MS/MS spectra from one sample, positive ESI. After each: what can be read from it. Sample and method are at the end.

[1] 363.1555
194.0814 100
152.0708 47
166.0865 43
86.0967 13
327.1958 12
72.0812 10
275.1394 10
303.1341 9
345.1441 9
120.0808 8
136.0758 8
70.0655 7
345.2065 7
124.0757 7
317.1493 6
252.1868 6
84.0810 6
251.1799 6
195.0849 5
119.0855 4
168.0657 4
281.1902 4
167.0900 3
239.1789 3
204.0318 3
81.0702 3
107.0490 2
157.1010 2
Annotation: Likely formula C18H22N2O6 ([M+H]+, ion C18H23N2O6+). (p = 0.95). RT = 173 s.
Annotated peaks: m/z 70.0655 C4H8N+; m/z 72.0812 C4H10N+; m/z 84.0810 C5H10N+; m/z 86.0967 C5H12N+; m/z 119.0855 C9H11+; m/z 120.0808 C8H10N+; m/z 124.0757 C7H10NO+; m/z 136.0758 C8H10NO+; m/z 152.0708 C8H10NO2+; m/z 166.0865 C9H12NO2+; m/z 168.0657 C8H10NO3+; m/z 194.0814 C10H12NO3+; m/z 275.1394 C15H19N2O3+ (loss of C3H4O3); m/z 303.1341 C16H19N2O4+ (loss of C2H4O2); m/z 317.1493 C17H21N2O4+ (loss of CH2O2); m/z 345.1441 C18H21N2O5+ (loss of H2O)

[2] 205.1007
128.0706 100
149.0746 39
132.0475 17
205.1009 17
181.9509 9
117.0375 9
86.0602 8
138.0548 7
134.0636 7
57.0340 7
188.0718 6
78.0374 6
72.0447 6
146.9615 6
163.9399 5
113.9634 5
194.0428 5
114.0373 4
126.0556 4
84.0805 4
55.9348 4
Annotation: Likely formula C8H16N2O2S ([M+H]+, ion C8H17N2O2S+). Class: Carboxylic acids and derivatives. (p = 0.91). RT = 177 s.
Annotated peaks: m/z 57.0340 C3H5O+; m/z 72.0447 C3H6NO+; m/z 78.0374 C2H8NS+; m/z 84.0805 C5H10N+; m/z 86.0602 C4H8NO+; m/z 114.0373 C5H8NS+ (loss of C3H9NO2); m/z 117.0375 C5H9OS+ (loss of C3H8N2O); m/z 126.0556 C6H8NO2+ (loss of C2H9NS); m/z 128.0706 C6H10NO2+ (loss of C2H7NS); m/z 132.0475 C5H10NOS+ (loss of C3H7NO); m/z 134.0636 C5H12NOS+ (loss of C3H5NO); m/z 149.0746 C5H13N2OS+ (loss of C3H4O); m/z 205.1009 C8H17N2O2S+ precursor
Ranked candidates for C8H16N2O2S [M+H]+: CCC(=O)NCCC(=O)NCCS (in silico) (0.10); other (0.90)

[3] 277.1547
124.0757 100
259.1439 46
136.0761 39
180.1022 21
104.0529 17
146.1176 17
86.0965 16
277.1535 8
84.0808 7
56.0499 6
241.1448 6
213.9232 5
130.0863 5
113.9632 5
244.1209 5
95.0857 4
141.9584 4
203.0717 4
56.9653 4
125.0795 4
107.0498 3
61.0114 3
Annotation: Likely formula C15H20N2O3 ([M+H]+, ion C15H21N2O3+). (p = 0.76). RT = 177 s.
Annotated peaks: m/z 56.0499 C3H6N+; m/z 84.0808 C5H10N+; m/z 86.0965 C5H12N+; m/z 95.0857 C7H11+; m/z 124.0757 C7H10NO+; m/z 130.0863 C6H12NO2+; m/z 136.0761 C8H10NO+; m/z 146.1176 C7H16NO2+; m/z 180.1022 C10H14NO2+ (loss of C5H7NO); m/z 259.1439 C15H19N2O2+ (loss of H2O); m/z 277.1535 C15H21N2O3+ precursor

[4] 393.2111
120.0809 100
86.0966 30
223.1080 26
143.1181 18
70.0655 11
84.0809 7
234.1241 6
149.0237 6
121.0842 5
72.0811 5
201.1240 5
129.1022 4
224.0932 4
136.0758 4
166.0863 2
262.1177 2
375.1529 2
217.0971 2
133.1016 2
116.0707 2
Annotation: Likely formula C19H28N4O5 ([M+H]+, ion C19H29N4O5+). Class: Polypeptides. (p = 0.96). RT = 177 s.
Annotated peaks: m/z 70.0655 C4H8N+; m/z 72.0811 C4H10N+; m/z 84.0809 C5H10N+; m/z 86.0966 C5H12N+; m/z 120.0809 C8H10N+; m/z 143.1181 C7H15N2O+; m/z 149.0237 C8H5O3+; m/z 201.1240 C9H17N2O3+; m/z 223.1080 C11H15N2O3+; m/z 234.1241 C12H16N3O2+

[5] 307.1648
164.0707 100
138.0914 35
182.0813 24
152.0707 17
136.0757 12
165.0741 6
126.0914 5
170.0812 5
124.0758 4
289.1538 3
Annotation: Ion formula C16H23N2O4+; adduct and structure open. (p = 0.99). RT = 178 s.
Annotated peaks: m/z 126.0914 C7H12NO+; m/z 136.0757 C8H10NO+; m/z 138.0914 C8H12NO+; m/z 152.0707 C8H10NO2+; m/z 164.0707 C9H10NO2+; m/z 170.0812 C8H12NO3+; m/z 182.0813 C9H12NO3+

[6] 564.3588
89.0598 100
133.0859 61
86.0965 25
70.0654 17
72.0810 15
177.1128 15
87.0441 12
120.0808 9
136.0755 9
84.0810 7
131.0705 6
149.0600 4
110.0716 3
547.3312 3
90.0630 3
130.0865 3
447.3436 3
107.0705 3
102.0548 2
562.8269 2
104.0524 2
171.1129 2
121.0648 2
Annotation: Ion formula C24H54NO13+; adduct and structure open. Class: Organooxygen compounds. (p = 1.00). RT = 178 s.
Annotated peaks: m/z 87.0441 C4H7O2+; m/z 89.0598 C4H9O2+; m/z 131.0705 C6H11O3+; m/z 133.0859 C6H13O3+; m/z 177.1128 C8H17O4+

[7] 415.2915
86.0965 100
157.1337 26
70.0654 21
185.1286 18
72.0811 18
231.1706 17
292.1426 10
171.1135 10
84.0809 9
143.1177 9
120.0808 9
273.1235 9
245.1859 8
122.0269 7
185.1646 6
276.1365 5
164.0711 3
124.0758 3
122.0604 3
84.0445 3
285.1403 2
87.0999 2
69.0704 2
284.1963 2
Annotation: Likely formula C20H38N4O5 ([M+H]+, ion C20H39N4O5+). Class: Polypeptides. (p = 0.92). RT = 179 s.
Annotated peaks: m/z 70.0654 C4H8N+; m/z 72.0811 C4H10N+; m/z 84.0809 C5H10N+; m/z 86.0965 C5H12N+; m/z 120.0808 C8H10N+; m/z 143.1177 C7H15N2O+; m/z 157.1337 C8H17N2O+; m/z 171.1135 C8H15N2O2+; m/z 185.1286 C9H17N2O2+; m/z 185.1646 C10H21N2O+; m/z 231.1706 C11H23N2O3+; m/z 245.1859 C12H25N2O3+
Ranked candidates for C20H38N4O5 [M+H]+: CCC(C)C(NC(=O)C(NC(=O)C(NC(=O)C(C)N)C(C)CC)C(C)C)C(=O)O (in silico) (0.07); CCC(C)C(NC(=O)C(C)N)C(=O)NC(C(=O)NC(CC(C)C)C(=O)O)C(C)C (in silico) (0.03); other (0.90)

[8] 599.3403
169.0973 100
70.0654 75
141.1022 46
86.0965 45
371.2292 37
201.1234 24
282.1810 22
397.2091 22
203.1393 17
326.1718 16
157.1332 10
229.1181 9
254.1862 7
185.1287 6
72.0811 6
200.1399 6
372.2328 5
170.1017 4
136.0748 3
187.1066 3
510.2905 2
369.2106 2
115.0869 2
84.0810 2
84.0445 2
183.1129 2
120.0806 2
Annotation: Likely formula C27H46N6O9 ([M+H]+, ion C27H47N6O9+). Class: Polypeptides. (p = 0.98). RT = 179 s.
Annotated peaks: m/z 70.0654 C4H8N+; m/z 72.0811 C4H10N+; m/z 86.0965 C5H12N+; m/z 141.1022 C7H13N2O+; m/z 157.1332 C8H17N2O+; m/z 169.0973 C8H13N2O2+; m/z 185.1287 C9H17N2O2+; m/z 200.1399 C9H18N3O2+; m/z 201.1234 C9H17N2O3+; m/z 203.1393 C9H19N2O3+; m/z 229.1181 C10H17N2O4+; m/z 254.1862 C13H24N3O2+; m/z 282.1810 C14H24N3O3+; m/z 326.1718 C15H24N3O5+; m/z 397.2091 C18H29N4O6+

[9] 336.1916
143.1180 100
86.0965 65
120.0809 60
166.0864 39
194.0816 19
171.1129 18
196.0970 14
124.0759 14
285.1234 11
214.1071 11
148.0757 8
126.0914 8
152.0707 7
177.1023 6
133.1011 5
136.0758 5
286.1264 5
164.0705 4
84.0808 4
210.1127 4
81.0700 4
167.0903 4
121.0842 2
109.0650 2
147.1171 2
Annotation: Likely formula C17H25N3O4 ([M+H]+, ion C17H26N3O4+). (p = 0.95). RT = 181 s.
Annotated peaks: m/z 84.0808 C5H10N+; m/z 86.0965 C5H12N+; m/z 120.0809 C8H10N+; m/z 124.0759 C7H10NO+; m/z 126.0914 C7H12NO+; m/z 133.1011 C10H13+; m/z 136.0758 C8H10NO+; m/z 143.1180 C7H15N2O+; m/z 148.0757 C9H10NO+; m/z 152.0707 C8H10NO2+; m/z 164.0705 C9H10NO2+; m/z 166.0864 C9H12NO2+; m/z 171.1129 C8H15N2O2+; m/z 177.1023 C10H13N2O+; m/z 194.0816 C10H12NO3+; m/z 196.0970 C10H14NO3+; m/z 214.1071 C10H16NO4+
Ranked candidates for C17H25N3O4 [M+H]+: Gly-Ile-Phe, CCC(C)C(NC(=O)CN)C(=O)NC(Cc1ccccc1)C(=O)O (0.49); Gly-Leu-Phe, CC(C)CC(NC(=O)CN)C(=O)NC(Cc1ccccc1)C(=O)O (0.25); other (0.26)

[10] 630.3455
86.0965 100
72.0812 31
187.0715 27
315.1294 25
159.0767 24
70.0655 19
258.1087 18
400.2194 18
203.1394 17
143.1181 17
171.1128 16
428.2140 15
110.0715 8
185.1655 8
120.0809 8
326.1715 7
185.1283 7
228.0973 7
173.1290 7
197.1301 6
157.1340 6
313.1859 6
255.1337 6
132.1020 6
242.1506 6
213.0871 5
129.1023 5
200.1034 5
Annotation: Likely formula C27H47N7O10 ([M+H]+, ion C27H48N7O10+). (p = 0.91). RT = 182 s.
Annotated peaks: m/z 70.0655 C4H8N+; m/z 72.0812 C4H10N+; m/z 86.0965 C5H12N+; m/z 110.0715 C5H8N3+; m/z 120.0809 C8H10N+; m/z 129.1023 C6H13N2O+; m/z 132.1020 C6H14NO2+; m/z 143.1181 C7H15N2O+; m/z 157.1340 C8H17N2O+; m/z 159.0767 C6H11N2O3+; m/z 171.1128 C8H15N2O2+; m/z 173.1290 C8H17N2O2+; m/z 185.1283 C9H17N2O2+; m/z 185.1655 C10H21N2O+; m/z 187.0715 C7H11N2O4+; m/z 200.1034 C8H14N3O3+; m/z 203.1394 C9H19N2O3+; m/z 213.0871 C9H13N2O4+; m/z 228.0973 C9H14N3O4+; m/z 242.1506 C11H20N3O3+; m/z 255.1337 C12H19N2O4+; m/z 258.1087 C10H16N3O5+; m/z 428.2140 C18H30N5O7+

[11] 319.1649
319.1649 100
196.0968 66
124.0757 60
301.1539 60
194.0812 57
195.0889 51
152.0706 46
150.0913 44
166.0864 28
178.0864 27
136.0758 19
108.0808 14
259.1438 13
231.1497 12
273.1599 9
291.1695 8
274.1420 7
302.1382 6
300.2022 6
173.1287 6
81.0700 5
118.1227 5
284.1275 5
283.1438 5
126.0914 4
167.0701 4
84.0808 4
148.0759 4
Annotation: Ion formula C17H23N2O4+; adduct and structure open. (p = 0.98). RT = 183 s.
Annotated peaks: m/z 81.0700 C6H9+; m/z 84.0808 C5H10N+; m/z 108.0808 C7H10N+; m/z 118.1227 C6H16NO+; m/z 124.0757 C7H10NO+; m/z 126.0914 C7H12NO+; m/z 136.0758 C8H10NO+; m/z 148.0759 C9H10NO+; m/z 150.0913 C9H12NO+; m/z 152.0706 C8H10NO2+; m/z 166.0864 C9H12NO2+; m/z 167.0701 C9H11O3+; m/z 173.1287 C8H17N2O2+; m/z 178.0864 C10H12NO2+; m/z 194.0812 C10H12NO3+; m/z 195.0889 C10H13NO3+•; m/z 196.0968 C10H14NO3+; m/z 231.1497 C14H19N2O+ (loss of C3H4O3); m/z 259.1438 C15H19N2O2+ (loss of C2H4O2); m/z 273.1599 C16H21N2O2+ (loss of CH2O2); m/z 283.1438 C17H19N2O2+ (loss of 2 H2O); m/z 284.1275 C17H18NO3+ (loss of H2O + NH3); m/z 291.1695 C16H23N2O3+ (loss of CO); m/z 301.1539 C17H21N2O3+ (loss of H2O); m/z 302.1382 C17H20NO4+ (loss of NH3); m/z 319.1649 C17H23N2O4+ precursor

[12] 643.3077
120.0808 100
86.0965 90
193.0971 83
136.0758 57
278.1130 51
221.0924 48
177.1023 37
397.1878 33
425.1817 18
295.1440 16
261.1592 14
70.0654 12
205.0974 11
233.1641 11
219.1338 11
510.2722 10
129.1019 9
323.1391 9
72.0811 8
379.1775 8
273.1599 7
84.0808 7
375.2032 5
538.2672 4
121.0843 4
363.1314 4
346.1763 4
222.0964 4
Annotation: Likely formula C31H42N6O9 ([M+H]+, ion C31H43N6O9+). Class: Polypeptides. (p = 0.98). RT = 184 s.
Annotated peaks: m/z 70.0654 C4H8N+; m/z 72.0811 C4H10N+; m/z 84.0808 C5H10N+; m/z 86.0965 C5H12N+; m/z 120.0808 C8H10N+; m/z 129.1019 C6H13N2O+; m/z 136.0758 C8H10NO+; m/z 177.1023 C10H13N2O+; m/z 193.0971 C10H13N2O2+; m/z 205.0974 C11H13N2O2+; m/z 219.1338 C9H19N2O4+; m/z 221.0924 C11H13N2O3+; m/z 233.1641 C14H21N2O+; m/z 261.1592 C15H21N2O2+; m/z 273.1599 C16H21N2O2+; m/z 278.1130 C13H16N3O4+; m/z 295.1440 C18H19N2O2+; m/z 323.1391 C19H19N2O3+; m/z 346.1763 C18H24N3O4+; m/z 379.1775 C21H23N4O3+; m/z 538.2672 C28H36N5O6+

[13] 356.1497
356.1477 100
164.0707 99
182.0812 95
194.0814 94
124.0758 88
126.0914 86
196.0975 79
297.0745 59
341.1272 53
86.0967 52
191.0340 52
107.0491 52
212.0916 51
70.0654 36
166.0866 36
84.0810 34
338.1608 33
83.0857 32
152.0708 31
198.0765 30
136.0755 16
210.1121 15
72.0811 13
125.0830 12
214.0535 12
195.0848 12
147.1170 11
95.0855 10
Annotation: Formula only (level 4): ion C20H22NO5+; adduct uncertain. RT = 184 s.
Annotated peaks: m/z 70.0654 C4H8N+; m/z 72.0811 C4H10N+; m/z 83.0857 C6H11+; m/z 84.0810 C5H10N+; m/z 86.0967 C5H12N+; m/z 95.0855 C7H11+; m/z 107.0491 C7H7O+; m/z 124.0758 C7H10NO+; m/z 126.0914 C7H12NO+; m/z 136.0755 C8H10NO+; m/z 147.1170 C11H15+; m/z 152.0708 C8H10NO2+; m/z 164.0707 C9H10NO2+; m/z 166.0866 C9H12NO2+; m/z 182.0812 C9H12NO3+; m/z 191.0340 C10H7O4+; m/z 194.0814 C10H12NO3+; m/z 196.0975 C10H14NO3+; m/z 198.0765 C9H12NO4+; m/z 210.1121 C11H16NO3+; m/z 212.0916 C10H14NO4+; m/z 341.1272 C19H19NO5+•; m/z 356.1477 C20H22NO5+ precursor

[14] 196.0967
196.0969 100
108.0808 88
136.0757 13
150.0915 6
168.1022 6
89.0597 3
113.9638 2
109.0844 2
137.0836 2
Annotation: Ion formula C10H14NO3+; adduct and structure open. (p = 1.00). RT = 186 s.
Annotated peaks: m/z 108.0808 C7H10N+ (loss of C3H4O3); m/z 136.0757 C8H10NO+ (loss of C2H4O2); m/z 150.0915 C9H12NO+ (loss of CH2O2); m/z 168.1022 C9H14NO2+ (loss of CO); m/z 196.0969 C10H14NO3+ precursor

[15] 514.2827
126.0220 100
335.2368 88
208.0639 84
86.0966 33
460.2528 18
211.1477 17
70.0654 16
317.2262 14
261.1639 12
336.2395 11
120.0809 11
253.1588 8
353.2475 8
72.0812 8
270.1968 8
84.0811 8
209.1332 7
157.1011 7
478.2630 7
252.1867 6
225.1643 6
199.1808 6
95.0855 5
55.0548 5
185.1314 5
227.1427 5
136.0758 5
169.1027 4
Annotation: Ion formula C26H44NO7S+; adduct and structure open. Class: Steroids and steroid derivatives. (p = 1.00). RT = 187 s.
Annotated peaks: m/z 55.0548 C4H7+; m/z 70.0654 C4H8N+; m/z 72.0812 C4H10N+; m/z 84.0811 C5H10N+; m/z 86.0966 C5H12N+; m/z 95.0855 C7H11+; m/z 120.0809 C8H10N+; m/z 126.0220 C2H8NO3S+; m/z 136.0758 C8H10NO+; m/z 157.1011 C12H13+; m/z 208.0639 C7H14NO4S+; m/z 209.1332 C16H17+; m/z 211.1477 C16H19+; m/z 225.1643 C17H21+; m/z 227.1427 C16H19O+; m/z 253.1588 C18H21O+; m/z 261.1639 C20H21+; m/z 317.2262 C24H29+; m/z 335.2368 C24H31O+; m/z 353.2475 C24H33O2+; m/z 460.2528 C26H38NO4S+ (loss of 3 H2O); m/z 478.2630 C26H40NO5S+ (loss of 2 H2O)

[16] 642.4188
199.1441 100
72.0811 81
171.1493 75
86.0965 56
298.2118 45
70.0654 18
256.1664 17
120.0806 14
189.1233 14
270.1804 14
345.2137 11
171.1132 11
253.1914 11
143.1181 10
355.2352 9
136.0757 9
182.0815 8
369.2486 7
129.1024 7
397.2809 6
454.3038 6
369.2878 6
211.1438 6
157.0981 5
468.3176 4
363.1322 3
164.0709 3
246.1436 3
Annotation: Likely formula C30H55N7O8 ([M+H]+, ion C30H56N7O8+). Class: Polypeptides. (p = 0.92). RT = 187 s.
Annotated peaks: m/z 70.0654 C4H8N+; m/z 72.0811 C4H10N+; m/z 86.0965 C5H12N+; m/z 120.0806 C8H10N+; m/z 129.1024 C6H13N2O+; m/z 136.0757 C8H10NO+; m/z 143.1181 C7H15N2O+; m/z 157.0981 C7H13N2O2+; m/z 171.1132 C8H15N2O2+; m/z 171.1493 C9H19N2O+; m/z 182.0815 C9H12NO3+; m/z 189.1233 C8H17N2O3+; m/z 199.1441 C10H19N2O2+; m/z 211.1438 C11H19N2O2+; m/z 253.1914 C14H25N2O2+; m/z 256.1664 C12H22N3O3+; m/z 298.2118 C15H28N3O3+; m/z 345.2137 C15H29N4O5+; m/z 355.2352 C17H31N4O4+; m/z 454.3038 C22H40N5O5+

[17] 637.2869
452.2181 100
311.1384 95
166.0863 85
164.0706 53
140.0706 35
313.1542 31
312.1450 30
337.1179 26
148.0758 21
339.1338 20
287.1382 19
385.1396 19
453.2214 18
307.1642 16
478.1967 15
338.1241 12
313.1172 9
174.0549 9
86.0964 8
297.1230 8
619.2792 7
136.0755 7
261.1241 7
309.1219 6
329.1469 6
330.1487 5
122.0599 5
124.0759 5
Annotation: Likely formula C33H40N4O9 ([M+H]+, ion C33H41N4O9+). (p = 0.91). RT = 187 s.
Annotated peaks: m/z 86.0964 C5H12N+; m/z 122.0599 C7H8NO+; m/z 124.0759 C7H10NO+; m/z 136.0755 C8H10NO+; m/z 140.0706 C7H10NO2+; m/z 148.0758 C9H10NO+; m/z 164.0706 C9H10NO2+; m/z 166.0863 C9H12NO2+; m/z 174.0549 C10H8NO2+; m/z 261.1241 C14H17N2O3+; m/z 287.1382 C16H19N2O3+; m/z 297.1230 C17H17N2O3+; m/z 307.1642 C16H23N2O4+; m/z 311.1384 C18H19N2O3+; m/z 312.1450 C15H22NO6+; m/z 313.1172 C17H17N2O4+; m/z 313.1542 C18H21N2O3+; m/z 329.1469 C13H21N4O6+; m/z 330.1487 C22H20NO2+; m/z 337.1179 C19H17N2O4+; m/z 339.1338 C19H19N2O4+; m/z 385.1396 C20H21N2O6+; m/z 452.2181 C25H30N3O5+; m/z 478.1967 C26H28N3O6+; m/z 619.2792 C33H39N4O8+ (loss of H2O)
Ranked candidates for C33H40N4O9 [M+H]+: CC1=C(CCC(=O)O)C(=Cc2[nH]c(CC3NC(=O)C(C(O)CO)=C3C)c(C)c2CCC(=O)O)N=C1C=C1NC(=O)C(C)=C1CCO (in silico) (0.06); Cc1c(C=O)[nH]c(Cc2[nH]c3c(c2C)C(=O)C(C(=O)O)C3c2[nH]c(CC3NC(=O)C(CO)C3C)c(C)c2CCC(=O)O)c1CCO (in silico) (0.04); other (0.90)

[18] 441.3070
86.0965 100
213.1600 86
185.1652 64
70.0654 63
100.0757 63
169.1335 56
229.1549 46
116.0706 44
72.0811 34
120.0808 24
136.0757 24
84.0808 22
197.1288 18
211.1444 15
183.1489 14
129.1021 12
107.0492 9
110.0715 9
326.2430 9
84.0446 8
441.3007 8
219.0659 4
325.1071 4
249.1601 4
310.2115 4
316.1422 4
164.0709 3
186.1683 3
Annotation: Likely formula C22H40N4O5 ([M+H]+, ion C22H41N4O5+). (p = 0.97). RT = 188 s.
Annotated peaks: m/z 70.0654 C4H8N+; m/z 72.0811 C4H10N+; m/z 84.0446 C4H6NO+; m/z 84.0808 C5H10N+; m/z 86.0965 C5H12N+; m/z 100.0757 C5H10NO+; m/z 107.0492 C7H7O+; m/z 110.0715 C5H8N3+; m/z 116.0706 C5H10NO2+; m/z 120.0808 C8H10N+; m/z 129.1021 C6H13N2O+; m/z 136.0757 C8H10NO+; m/z 169.1335 C9H17N2O+; m/z 183.1489 C10H19N2O+; m/z 185.1652 C10H21N2O+; m/z 197.1288 C10H17N2O2+; m/z 211.1444 C11H19N2O2+; m/z 213.1600 C11H21N2O2+; m/z 229.1549 C11H21N2O3+; m/z 326.2430 C17H32N3O3+

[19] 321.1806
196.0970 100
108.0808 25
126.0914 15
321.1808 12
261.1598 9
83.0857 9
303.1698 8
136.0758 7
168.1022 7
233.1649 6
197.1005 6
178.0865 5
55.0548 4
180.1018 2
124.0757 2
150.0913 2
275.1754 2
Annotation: Tentative composition C17H25N2O4+. (p = 0.81). RT = 188 s.
Annotated peaks: m/z 83.0857 C6H11+; m/z 108.0808 C7H10N+; m/z 126.0914 C7H12NO+; m/z 136.0758 C8H10NO+; m/z 168.1022 C9H14NO2+; m/z 178.0865 C10H12NO2+; m/z 196.0970 C10H14NO3+; m/z 233.1649 C14H21N2O+ (loss of C3H4O3); m/z 261.1598 C15H21N2O2+ (loss of C2H4O2); m/z 303.1698 C17H23N2O3+ (loss of H2O); m/z 321.1808 C17H25N2O4+ precursor

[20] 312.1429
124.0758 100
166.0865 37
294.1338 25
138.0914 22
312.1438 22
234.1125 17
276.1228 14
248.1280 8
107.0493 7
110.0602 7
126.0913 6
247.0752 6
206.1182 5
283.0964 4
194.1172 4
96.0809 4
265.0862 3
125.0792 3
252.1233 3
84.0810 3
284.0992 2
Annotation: Ion formula C15H22NO6+; adduct and structure open. (p = 0.99). RT = 189 s.
Annotated peaks: m/z 96.0809 C6H10N+; m/z 107.0493 C7H7O+; m/z 110.0602 C6H8NO+; m/z 124.0758 C7H10NO+; m/z 126.0913 C7H12NO+; m/z 138.0914 C8H12NO+; m/z 166.0865 C9H12NO2+; m/z 194.1172 C11H16NO2+; m/z 206.1182 C12H16NO2+; m/z 234.1125 C13H16NO3+ (loss of C2H6O3); m/z 248.1280 C14H18NO3+ (loss of CH2O2 + H2O); m/z 276.1228 C15H18NO4+ (loss of 2 H2O); m/z 294.1338 C15H20NO5+ (loss of H2O); m/z 312.1438 C15H22NO6+ precursor

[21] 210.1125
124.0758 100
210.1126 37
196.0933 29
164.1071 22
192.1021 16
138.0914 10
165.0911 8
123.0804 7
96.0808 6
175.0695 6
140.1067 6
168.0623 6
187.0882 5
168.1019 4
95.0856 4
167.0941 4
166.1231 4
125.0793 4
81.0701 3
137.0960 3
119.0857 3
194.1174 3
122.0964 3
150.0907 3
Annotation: Ion formula C11H16NO3+; adduct and structure open. (p = 1.00). RT = 190 s.
Annotated peaks: m/z 95.0856 C7H11+; m/z 96.0808 C6H10N+; m/z 123.0804 C8H11O+ (loss of C3H5NO2); m/z 124.0758 C7H10NO+ (loss of C4H6O2); m/z 138.0914 C8H12NO+ (loss of C3H4O2); m/z 140.1067 C8H14NO+ (loss of C3H2O2); m/z 164.1071 C10H14NO+ (loss of CH2O2); m/z 165.0911 C10H13O2+ (loss of CH3NO); m/z 168.1019 C9H14NO2+ (loss of C2H2O); m/z 192.1021 C11H14NO2+ (loss of H2O); m/z 210.1126 C11H16NO3+ precursor

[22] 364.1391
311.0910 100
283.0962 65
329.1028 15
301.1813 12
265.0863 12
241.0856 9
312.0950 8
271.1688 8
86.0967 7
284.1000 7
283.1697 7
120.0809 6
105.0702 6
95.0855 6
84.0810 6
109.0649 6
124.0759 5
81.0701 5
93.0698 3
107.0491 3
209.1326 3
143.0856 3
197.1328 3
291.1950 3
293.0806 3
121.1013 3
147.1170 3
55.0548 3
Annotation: Likely formula C18H18O7 ([M+NH4]+, ion C18H22NO7+). (p = 0.95). RT = 191 s.
Annotated peaks: m/z 81.0701 C6H9+; m/z 95.0855 C7H11+; m/z 105.0702 C8H9+; m/z 109.0649 C7H9O+; m/z 241.0856 C15H13O3+; m/z 265.0863 C17H13O3+ (loss of CH9NO4); m/z 283.0962 C17H15O4+ (loss of CH7NO3); m/z 311.0910 C18H15O5+ (loss of 2 H2O + NH3); m/z 329.1028 C18H17O6+ (loss of H2O + NH3)
